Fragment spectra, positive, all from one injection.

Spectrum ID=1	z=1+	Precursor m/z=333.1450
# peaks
174.0973[10],
184.1100[9],
198.0818[11],
199.1041[7],
210.0922[7] [C14H12NO+ loss of C3H9NO4],
211.0884[15],
213.1035[7],
216.0965[10],
226.0723[9],
227.1170[10],
231.1131[7] [C13H15N2O2+ loss of C4H6O3],
241.0981[41] [C14H13N2O2+ loss of C3H8O3],
242.0998[11],
255.1134[73] [C15H15N2O2+ loss of C2H6O3],
256.1123[16],
283.1086[69] [C16H15N2O3+ loss of CH6O2],
284.1111[15],
301.1179[100] [C16H17N2O4+ loss of CH4O],
302.1194[11],
315.1341[14] [C17H19N2O4+ loss of H2O],
331.2271[7],
333.1443[23] [C17H21N2O5+ precursor]
Annotation: Ion C17H21N2O5+, likely [M+H]+ of C17H20N2O5; structure open. It comes off at 4.2 min.

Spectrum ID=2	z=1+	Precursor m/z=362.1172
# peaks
93.0698[1] [C7H9+],
120.0808[8] [C8H10N+],
121.0873[1],
122.0962[1] [C8H12N+],
134.0474[1],
136.0758[6] [C8H10NO+],
148.0638[1],
149.0710[14] [C8H9N2O+],
150.0917[18] [C9H12NO+],
151.0982[6],
166.0863[4] [C9H12NO2+ loss of C8H8N2O2S],
168.1018[14] [C9H14NO2+ loss of C8H6N2O2S],
169.1055[2],
195.0225[7],
196.0239[1],
214.0540[6] [C9H12NO3S+ loss of C8H8N2O],
266.1283[1],
268.1066[2],
283.1327[3] [C16H17N3O2+•],
298.1555[12] [C17H20N3O2+ loss of O2S],
299.1595[2],
362.1175[100] [C17H20N3O4S+ precursor]
Annotation: Formula C17H19N3O4S, ion [M+H]+. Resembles Omeprazole sulfone (Cc1cnc(CS(=O)(=O)c2nc3cc(OC)ccc3[nH]2)c(C)c1OC) but not peak for peak; possibly an isomer. Compound class: Organoheterocyclic compounds / Benzimidazoles. It comes off at 4.2 min.

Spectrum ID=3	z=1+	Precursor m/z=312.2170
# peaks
85.0284[100] [C4H5O2+],
86.0348[5],
91.0543[5] [C7H7+],
103.0373[6],
123.1186[10],
131.0860[6] [C10H11+ loss of C7H19NO4],
144.1014[8] [C7H14NO2+ loss of C10H16O2],
149.0950[4],
157.0501[9] [C7H9O4+ loss of C10H21N],
161.0173[3],
201.0658[4],
227.1141[4],
228.1527[3],
251.1292[10],
252.1328[5],
253.1444[5] [C14H21O4+ loss of C3H9N],
254.1459[5],
270.1125[3],
280.0709[5],
310.2010[96],
312.2169[69] [C17H30NO4+ precursor]
Annotation: [M+H]+ of CAR 10:2, C17H29NO4 (rule-based lipid annotation). Double-bond position and branching are not determined. It comes off at 4.2 min.

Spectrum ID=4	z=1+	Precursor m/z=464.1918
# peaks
84.0801[6] [C5H10N+],
115.0518[4],
137.0592[14] [C8H9O2+],
138.0636[4],
171.0447[10] [C11H7O2+],
172.0514[3],
175.0783[5],
188.0454[5],
201.0572[3],
203.0706[56] [C12H11O3+],
204.0716[17],
288.1600[100] [C17H22NO3+ loss of C6H8O6],
289.1641[14],
464.1945[94] [C23H30NO9+ precursor]
Annotation: Ion C23H30NO9+, likely [M+H]+ of C23H29NO9; structure open. Class: Organooxygen compounds. It comes off at 4.2 min.
Chance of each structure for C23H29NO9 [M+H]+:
COc1cc(C=CC=CC(=O)N2CCCCC2)ccc1OC1OC(C(=O)O)C(O)C(O)C1O (in silico) (0.21)
COc1ccc(C=CC=CC(=O)N2CCCCC2)cc1OC1OC(C(=O)O)C(O)C(O)C1O (in silico) (0.03)
other (0.76)

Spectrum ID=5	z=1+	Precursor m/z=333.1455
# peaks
181.0844[6],
183.0673[7],
184.0629[6],
184.0993[6],
197.0710[9] [C12H9N2O+ loss of C5H12O4],
198.0845[16],
211.0883[11],
212.0946[25] [C13H12N2O+•],
213.1012[14],
226.0786[12],
227.1214[8],
239.0797[10] [C11H13NO5+•],
240.0847[6],
241.0981[77] [C14H13N2O2+ loss of C3H8O3],
242.0992[12],
255.1128[37] [C15H15N2O2+ loss of C2H6O3],
283.1084[98] [C16H15N2O3+ loss of CH6O2],
284.1093[28],
301.1190[100] [C16H17N2O4+ loss of CH4O],
302.1268[15] [C16H18N2O4+•],
315.1465[9],
333.1461[15] [C17H21N2O5+ precursor]
Annotation: Ion C17H21N2O5+, likely [M+H]+ of C17H20N2O5; structure open. It comes off at 4.2 min.

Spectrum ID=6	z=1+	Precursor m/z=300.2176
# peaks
85.0287[44] [C4H5O2+],
101.0592[5] [C5H9O2+ loss of C11H21NO2],
111.1132[9],
137.1007[4],
139.1112[11] [C9H15O+ loss of C7H15NO3],
144.1012[7] [C7H14NO2+ loss of C9H16O2],
168.9213[5],
183.0936[5],
185.0965[5],
194.1075[5],
205.2090[6],
211.1239[6],
223.0673[4],
231.0980[5],
241.0939[5],
241.1447[16] [C13H21O4+ loss of C3H9N],
242.1363[5],
255.1164[6],
271.1451[12],
283.1142[5],
284.1099[9],
300.2169[100] [C16H30NO4+ precursor]
Annotation: Lipid: CAR 9:1 (C16H29NO4, [M+H]+). Double-bond position and branching are not determined. It comes off at 4.3 min.

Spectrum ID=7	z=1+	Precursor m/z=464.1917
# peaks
137.0595[9] [C8H9O2+],
160.0506[3],
171.0440[4],
175.0767[3],
203.0702[59] [C12H11O3+],
204.0741[9],
288.1605[100] [C17H22NO3+ loss of C6H8O6],
289.1633[21],
290.1764[13] [C17H24NO3+ loss of C6H6O6],
291.1815[3],
464.1924[25] [C23H30NO9+ precursor]
Annotation: Ion C23H30NO9+, likely [M+H]+ of C23H29NO9; structure open. Class: Organooxygen compounds. It comes off at 4.3 min.
Chance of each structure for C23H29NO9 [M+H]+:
COc1cc(C=CC=CC(=O)N2CCCCC2)ccc1OC1OC(C(=O)O)C(O)C(O)C1O (in silico) (0.20)
other (0.80)

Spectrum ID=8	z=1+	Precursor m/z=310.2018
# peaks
79.0548[3] [C6H7+],
85.0289[41] [C4H5O2+],
93.0693[5] [C7H9+],
111.0434[3] [C6H7O2+ loss of C11H21NO2],
121.0997[8],
125.0418[4],
131.0766[3],
144.1053[3],
149.0959[5] [C10H13O+ loss of C7H15NO3],
222.1324[3],
230.1107[3],
238.0747[4],
246.0667[3],
249.1564[4],
251.1296[6],
263.0833[3],
264.0826[3],
275.1956[3],
281.0882[5],
293.1725[3],
300.1217[4],
310.2009[100] [C17H28NO4+ precursor]
Annotation: Ion formula C17H28NO4+; adduct and structure open. Class: Fatty Acyls. It comes off at 4.4 min.

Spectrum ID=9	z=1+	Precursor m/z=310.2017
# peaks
85.0286[48] [C4H5O2+],
86.0325[3],
93.0689[3],
121.1000[6],
144.1023[3] [C7H14NO2+ loss of C10H14O2],
149.0967[5] [C10H13O+ loss of C7H15NO3],
251.1289[11] [C14H19O4+ loss of C3H9N],
310.2026[100] [C17H28NO4+ precursor]
Annotation: [M+H]+ of CAR 10:3, C17H27NO4 (rule-based lipid annotation). Double-bond position and branching are not determined. It comes off at 4.5 min.

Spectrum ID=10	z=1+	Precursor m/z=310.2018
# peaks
79.0540[2],
85.0285[52] [C4H5O2+],
121.1013[5] [C9H13+ loss of C8H15NO4],
122.1045[2],
149.0963[4] [C10H13O+ loss of C7H15NO3],
251.1288[13] [C14H19O4+ loss of C3H9N],
252.1339[2],
310.2023[100] [C17H28NO4+ precursor]
Annotation: Lipid: CAR 10:3 (C17H27NO4, [M+H]+). Double-bond position and branching are not determined. It comes off at 4.5 min.

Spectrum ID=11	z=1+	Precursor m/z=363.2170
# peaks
97.0647[4] [C6H9O+],
121.0646[22] [C8H9O+],
123.0806[4] [C8H11O+],
131.0858[4] [C10H11+],
145.1021[3] [C11H13+],
147.0832[3],
147.1164[4] [C11H15+],
157.1011[6] [C12H13+],
159.1153[5],
163.1095[3],
169.1034[4],
171.1175[3] [C13H15+ loss of C8H16O5],
175.1116[3] [C12H15O+ loss of C9H16O4],
187.1115[4] [C13H15O+ loss of C8H16O4],
241.1573[4],
267.1725[5],
268.1783[3],
269.1888[6],
309.1847[7] [C21H25O2+ loss of 3 H2O],
327.1943[11],
345.2067[8] [C21H29O4+ loss of H2O],
363.2175[100] [C21H31O5+ precursor]
Annotation: [M+H]+ of Hydrocortisone (C21H30O5); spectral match. CC12CCC(=O)C=C1CCC1C2C(O)CC2(C)C1CCC2(O)C(=O)CO. Compound class: Steroids and steroid derivatives. It comes off at 4.5 min.

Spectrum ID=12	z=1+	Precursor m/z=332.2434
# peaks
85.0286[21] [C4H5O2+],
86.0329[1],
101.0794[1],
113.0963[2] [C7H13O+],
115.0536[1] [C9H7+],
139.1121[1] [C9H15O+ loss of C8H19NO4],
144.1056[4],
145.0493[4] [C6H9O4+ loss of C11H25NO],
145.1035[1],
149.0615[2],
183.1001[1],
231.1116[1],
255.1601[3] [C14H23O4+ loss of C3H11NO],
256.1594[2],
269.1319[2],
273.1754[2],
273.1987[1],
277.0951[1],
288.1447[2],
304.7051[2],
307.2226[3],
332.2433[100] [C17H34NO5+ precursor]
Annotation: Ion formula C17H34NO5+; adduct and structure open. Class: Fatty Acyls. It comes off at 4.5 min.

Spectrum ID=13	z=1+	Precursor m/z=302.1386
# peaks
115.0542[16] [C9H7+ loss of C8H13NO4],
128.0716[4] [C6H10NO2+ loss of C11H10O2],
135.0428[6],
143.0489[13] [C10H7O+ loss of C7H13NO3],
171.0444[11] [C11H7O2+ loss of C6H13NO2],
173.0586[7],
201.0549[92] [C12H9O3+ loss of C5H11NO],
202.0581[4],
302.1399[100] [C17H20NO4+ precursor]
Annotation: Ion formula C17H20NO4+; adduct and structure open. Class: Benzodioxoles. It comes off at 4.7 min.

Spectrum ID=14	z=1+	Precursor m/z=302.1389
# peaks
115.0543[9] [C9H7+ loss of C8H13NO4],
135.0437[11] [C8H7O2+ loss of C9H13NO2],
143.0476[6],
167.0947[4],
171.0439[11] [C11H7O2+ loss of C6H13NO2],
173.0598[8] [C11H9O2+ loss of C6H11NO2],
201.0554[100] [C12H9O3+ loss of C5H11NO],
202.0598[9],
302.1389[89] [C17H20NO4+ precursor]
Annotation: Ion formula C17H20NO4+; adduct and structure open. Class: Benzodioxoles. It comes off at 4.7 min.

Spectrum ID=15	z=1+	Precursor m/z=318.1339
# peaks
115.0540[12] [C9H7+],
135.1031[4],
171.0466[12],
173.0630[7],
201.0266[8],
201.0546[100] [C12H9O3+ loss of C5H11NO2],
202.0615[11],
211.1241[3],
221.1497[3],
271.9961[4],
276.9774[3],
283.1130[6],
284.1182[6],
299.1191[7],
299.1498[9],
318.1354[16] [C17H20NO5+ precursor]
Annotation: Ion formula C17H20NO5+; adduct and structure open. It comes off at 5.0 min.

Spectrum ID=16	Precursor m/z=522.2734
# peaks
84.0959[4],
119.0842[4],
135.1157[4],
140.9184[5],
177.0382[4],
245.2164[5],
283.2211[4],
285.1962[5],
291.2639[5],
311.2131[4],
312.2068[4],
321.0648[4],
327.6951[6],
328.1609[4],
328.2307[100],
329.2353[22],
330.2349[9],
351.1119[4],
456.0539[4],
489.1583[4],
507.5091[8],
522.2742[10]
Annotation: Not annotated. It comes off at 5.0 min.

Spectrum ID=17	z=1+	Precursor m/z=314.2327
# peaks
85.0290[62] [C4H5O2+],
86.0957[5] [C5H12N+],
127.0769[5],
138.0923[5] [C8H12NO+ loss of C9H20O3],
143.0491[6] [C10H7O+ loss of C7H25NO3],
145.0145[4],
153.1290[10],
159.0782[4],
161.0635[5],
164.0804[5],
181.0035[5],
195.0929[5],
196.0836[5],
197.0551[4],
229.0802[7],
237.1477[5],
255.1617[14],
279.0245[5],
299.1313[5],
301.2447[5],
312.2177[17],
314.2321[100] [C17H32NO4+ precursor]
Annotation: Ion formula C17H32NO4+; adduct and structure open. Class: Fatty Acyls. It comes off at 5.0 min.

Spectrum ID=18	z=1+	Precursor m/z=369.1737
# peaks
95.0829[11],
101.0596[29] [C5H9O2+],
125.0950[11],
133.0682[13] [C6H13OS+],
145.1005[38] [C11H13+],
157.1017[16] [C12H13+],
159.1177[18] [C12H15+],
171.1185[12],
184.1199[11],
197.1332[18] [C15H17+ loss of C4H12O5S],
202.0816[13] [C13H14S+•],
213.1664[33],
227.0796[11],
253.1993[100] [C16H29S+ loss of C3O5],
254.1963[19],
264.1638[11],
267.1359[10],
269.1229[13],
271.2056[40] [C19H27O+ loss of H2O4S],
283.1190[12],
313.9368[12],
327.1198[13]
Annotation: Ion formula C19H29O5S+; adduct and structure open. Class: Steroids and steroid derivatives. It comes off at 5.1 min.
Chance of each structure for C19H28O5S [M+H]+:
dehydroepiandrosterone sulfate, CC12CCC3C(CC=C4CC(OS(=O)(=O)O)CCC43C)C1CCC2=O (0.26)
other (0.74)

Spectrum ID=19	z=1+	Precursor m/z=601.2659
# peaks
123.1161[5] [C9H15+],
159.1179[5] [C12H15+],
176.8877[5],
209.1075[6] [C14H13N2+],
210.9662[5],
225.0932[7],
243.1154[11],
271.1453[19] [C16H19N2O2+],
283.1119[8] [C21H15O+],
285.1237[6] [C16H17N2O3+],
297.1254[5],
298.1255[5],
299.1401[100] [C17H19N2O3+],
300.1082[5] [C13H18NO7+],
300.1441[11],
302.1488[6],
303.1294[14] [C11H19N4O6+],
324.9916[6],
393.1992[5],
511.2207[8] [C26H31N4O7+ loss of C7H6],
566.2270[5] [C33H32N3O6+ loss of H2O + NH3],
601.2632[33] [C33H37N4O7+ precursor]
Annotation: Ion C33H37N4O7+, likely [M+H]+ of C33H36N4O7; structure open. Class: Tetrapyrroles and derivatives. It comes off at 5.1 min.
Chance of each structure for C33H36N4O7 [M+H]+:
C=CC1=C(C)C(=Cc2[nH]c(Cc3[nH]c(C=C4NC(=O)C(C)=C4C=C)c(C)c3CCC(=O)O)c(CCC(=O)O)c2C)[NH+]([O-])C1=O (0.08)
C=CC1=C(C)C(=Cc2[nH]c(Cc3[nH]c(C4OC45NC(=O)C(C)=C5C=C)c(C)c3CCC(=O)O)c(CCC(=O)O)c2C)NC1=O (0.05)
C=CC1=C(C)C(=Cc2[nH]c(Cc3[nH]c(C=C4NC(=O)C(C)=C4C4CO4)c(C)c3CCC(=O)O)c(CCC(=O)O)c2C)NC1=O (in silico) (0.05)
C=CC1=C(C)C(=O)NC1=Cc1[nH]c(Cc2[nH]c(C=C3NC(=O)C(C4CO4)=C3C)c(C)c2CCC(=O)O)c(CCC(=O)O)c1C (in silico) (0.03)
other (0.79)

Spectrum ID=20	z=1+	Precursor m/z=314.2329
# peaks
85.0283[39] [C4H5O2+],
86.0306[2],
135.1193[1],
144.1019[2] [C7H14NO2+ loss of C10H18O2],
153.1283[1],
255.1591[10] [C14H23O4+ loss of C3H9N],
256.1618[2],
314.2338[100] [C17H32NO4+ precursor]
Annotation: [M+H]+ of CAR 10:1, C17H31NO4 (rule-based lipid annotation). The chain is known only by its carbons and double bonds. It comes off at 5.2 min.

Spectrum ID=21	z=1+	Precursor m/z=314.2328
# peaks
85.0279[38] [C4H5O2+],
97.0655[2] [C6H9O+],
135.1118[2],
144.0994[2],
149.0601[4] [C9H9O2+ loss of C8H23NO2],
153.1281[1],
255.1597[12] [C14H23O4+ loss of C3H9N],
256.1571[2],
312.2082[1],
314.2328[100] [C17H32NO4+ precursor]
Annotation: Ion formula C17H32NO4+; adduct and structure open. Class: Fatty Acyls. It comes off at 5.2 min.

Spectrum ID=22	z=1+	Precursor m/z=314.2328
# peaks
85.0285[41] [C4H5O2+],
144.1022[3] [C7H14NO2+ loss of C10H18O2],
255.1592[12] [C14H23O4+ loss of C3H9N],
256.1617[2],
269.1275[1],
314.2336[100] [C17H32NO4+ precursor]
Annotation: Lipid: CAR 10:1 (C17H31NO4, [M+H]+). Double-bond position and branching are not determined. It comes off at 5.3 min.

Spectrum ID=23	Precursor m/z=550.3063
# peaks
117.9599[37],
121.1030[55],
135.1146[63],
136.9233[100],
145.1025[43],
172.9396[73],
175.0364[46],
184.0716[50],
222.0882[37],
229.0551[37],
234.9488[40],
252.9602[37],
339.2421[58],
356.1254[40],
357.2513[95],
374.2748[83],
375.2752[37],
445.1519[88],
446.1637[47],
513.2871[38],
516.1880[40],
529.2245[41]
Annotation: Unassigned. It comes off at 5.4 min.

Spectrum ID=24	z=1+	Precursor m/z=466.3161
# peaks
119.0850[7],
158.0830[11],
169.1023[8] [C13H13+],
183.1143[9],
185.1310[10],
187.1100[6],
199.1494[7],
209.1331[16] [C16H17+],
211.1477[19] [C16H19+],
213.1660[11],
225.1644[9] [C17H21+],
227.1497[7],
227.1801[8] [C17H23+],
228.1437[8],
319.2405[11],
337.2527[44] [C24H33O+ loss of C2H11NO5],
412.2857[100] [C26H38NO3+ loss of 3 H2O],
413.2892[24],
430.2945[45] [C26H40NO4+ loss of 2 H2O],
431.2987[28],
432.3000[9],
448.2988[7]
Annotation: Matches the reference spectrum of glycocholic acid. Formula C26H43NO6, ion [M+H]+, structure CC(CCC(=O)NCC(=O)O)C1CCC2C3C(O)CC4CC(O)CCC4(C)C3CC(O)C12C. A positional isomer or stereoisomer could give the same spectrum. Belongs to Lipids and lipid-like molecules > Steroids and steroid derivatives. It comes off at 5.5 min.

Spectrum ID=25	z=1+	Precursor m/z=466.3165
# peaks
76.0383[4],
158.0817[4] [C7H12NO3+ (*C(C)CCC(=O)NCC(=O)O)],
159.1165[6] [C12H15+],
169.1003[6],
171.1168[5] [C13H15+],
183.1176[7] [C14H15+],
199.1477[5] [C15H19+],
209.1309[9],
211.1484[5] [C16H19+],
225.1589[5],
227.1446[10],
227.1823[6],
228.1461[5],
319.2411[16],
337.2529[38] [C24H33O+ loss of C2H11NO5],
338.2567[13],
412.2862[100] [C26H38NO3+ loss of 3 H2O],
413.2918[27],
430.2957[56] [C26H40NO4+ loss of 2 H2O],
431.2998[16],
448.3070[15] [C26H42NO5+ loss of H2O],
466.3177[9] [C26H44NO6+ precursor]
Annotation: [M+H]+, C26H43NO6, C1CC2(C)C(CC1O)CC(O)C1C2CC(O)C2(C)C(C(C)CCC(=O)NCC(=O)O)CCC12, glycocholic acid [level 2]. Belongs to Lipids and lipid-like molecules > Steroids and steroid derivatives. It comes off at 5.5 min.

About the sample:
Source: Homo sapiens
Instrument: maXis 4G
Preparation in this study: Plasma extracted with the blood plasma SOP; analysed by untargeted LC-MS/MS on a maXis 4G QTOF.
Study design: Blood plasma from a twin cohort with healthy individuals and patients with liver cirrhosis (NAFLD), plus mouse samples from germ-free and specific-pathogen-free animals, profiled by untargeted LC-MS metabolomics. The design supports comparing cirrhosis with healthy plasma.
Clinical group: healthy
Material: blood plasma
Data set: Nobel twin study blood plasma
Accession: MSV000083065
